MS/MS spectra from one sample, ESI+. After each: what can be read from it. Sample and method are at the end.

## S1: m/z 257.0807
(72.0810, 5),
(86.0964, 6),
(119.0853, 6),
(137.0232, 67) "C7H5O3+",
(138.0265, 6),
(147.0441, 38) "C9H7O2+",
(211.0753, 5) "C14H11O2+ (loss of CH2O2)",
(239.0698, 7) "C15H11O3+ (loss of H2O)",
(246.0464, 6),
(257.0805, 100) "C15H13O4+ (precursor)"
Interpretation: Tentative: isoliquiritigenin (C15H12O4, [M+H]+), O=C(C=Cc1ccc(O)cc1)c1ccc(O)cc1O, or a close isomer. Alternative with the same formula: Liquiritigenin (O=C1CC(c2ccc(O)cc2)Oc2cc(O)ccc21). RT 2.5 min.

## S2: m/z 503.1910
(85.0285, 17) "C4H5O2+",
(137.0597, 86) "C8H9O2+",
(161.0598, 13) "C10H9O2+",
(175.0754, 51) "C11H11O2+",
(251.1066, 12) "C17H15O2+",
(255.0650, 100) "C15H11O4+",
(256.0684, 15),
(279.1014, 12) "C18H15O3+",
(311.1271, 18) "C19H19O4+",
(323.1275, 13) "C20H19O4+"
Interpretation: Ion formula C26H31O10+; adduct and structure open. Confidence 1.00. RT 2.7 min.

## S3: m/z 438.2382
(72.0811, 23) "C4H10N+",
(147.0440, 92) "C9H7O2+",
(201.0544, 10) "C12H9O3+",
(204.1020, 100) "C12H14NO2+",
(205.1053, 12),
(218.1178, 16) "C13H16NO2+",
(292.2015, 41) "C16H26N3O2+",
(323.0906, 10),
(421.2121, 15) "C25H29N2O4+ (loss of NH3)",
(438.2387, 61) "C25H32N3O4+ (precursor)"
Interpretation: Ion formula C25H32N3O4+; adduct and structure open. Confidence 1.00. RT 2.6 min.

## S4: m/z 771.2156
(119.0492, 7) "C8H7O+",
(147.0442, 10) "C9H7O2+",
(175.0391, 43) "C10H7O3+",
(176.0424, 4),
(207.0653, 100) "C11H11O4+",
(208.0688, 11),
(283.0596, 6) "C16H11O5+",
(301.0701, 22) "C16H13O6+",
(337.0702, 4) "C19H13O6+",
(369.1179, 4) "C17H21O9+"
Interpretation: Ion formula C37H39O18+; adduct and structure open. Class: Flavonoids. Confidence 0.99. RT 2.6 min.

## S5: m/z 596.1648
(70.0654, 3),
(72.0811, 4),
(145.0284, 28) "C9H5O2+",
(147.0441, 5) "C9H7O2+",
(151.0390, 14) "C8H7O3+",
(175.0391, 4) "C10H7O3+",
(177.0546, 100) "C10H9O3+",
(178.0581, 10),
(207.0653, 7) "C11H11O4+",
(362.1229, 3)
Interpretation: Ion formula C26H30NO15+; adduct and structure open. Confidence 0.96. RT 2.7 min.

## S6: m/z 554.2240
(70.0655, 6),
(85.0285, 9) "C4H5O2+",
(118.0863, 21),
(174.0675, 7),
(187.0754, 7) "C12H11O2+",
(189.0910, 22) "C12H13O2+",
(215.0703, 9) "C13H11O3+",
(233.0809, 100) "C13H13O4+",
(234.0843, 14),
(251.0913, 11) "C13H15O5+"
Interpretation: Ion formula C26H36NO12+; adduct and structure open. Confidence 0.99. RT 2.5 min.

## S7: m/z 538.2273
(85.0285, 11) "C4H5O2+",
(131.0491, 12) "C9H7O+",
(137.0597, 92) "C8H9O2+",
(161.0597, 14) "C10H9O2+",
(163.0753, 28) "C10H11O2+",
(175.0753, 100) "C11H11O2+",
(176.0787, 12),
(279.1009, 10) "C18H15O3+",
(311.1268, 26) "C19H19O4+",
(323.1273, 14)
Interpretation: Ion formula C26H36NO11+; adduct and structure open. Confidence 1.00. RT 2.7 min.

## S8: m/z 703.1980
(70.0654, 12) "C4H8N+",
(72.0811, 8) "C4H10N+",
(86.0965, 11) "C5H12N+",
(109.0285, 12) "C6H5O2+",
(162.0550, 100) "C9H8NO2+",
(163.0588, 9),
(177.0544, 14) "C10H9O3+",
(190.0498, 39) "C10H8NO3+",
(208.0603, 23) "C10H10NO4+",
(316.0813, 8)
Interpretation: Ion C24H39N4O18S+; neutral C24H38N4O18S, RDBE 8; structure open. RT 2.7 min.

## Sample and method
Organism: Mus musculus
MS platform: Q Exactive
Study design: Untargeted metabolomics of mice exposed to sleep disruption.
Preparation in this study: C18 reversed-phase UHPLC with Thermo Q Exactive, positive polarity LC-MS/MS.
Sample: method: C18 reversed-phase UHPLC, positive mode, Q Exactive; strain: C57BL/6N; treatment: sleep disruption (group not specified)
Title: ONR MouseStudy
MassIVE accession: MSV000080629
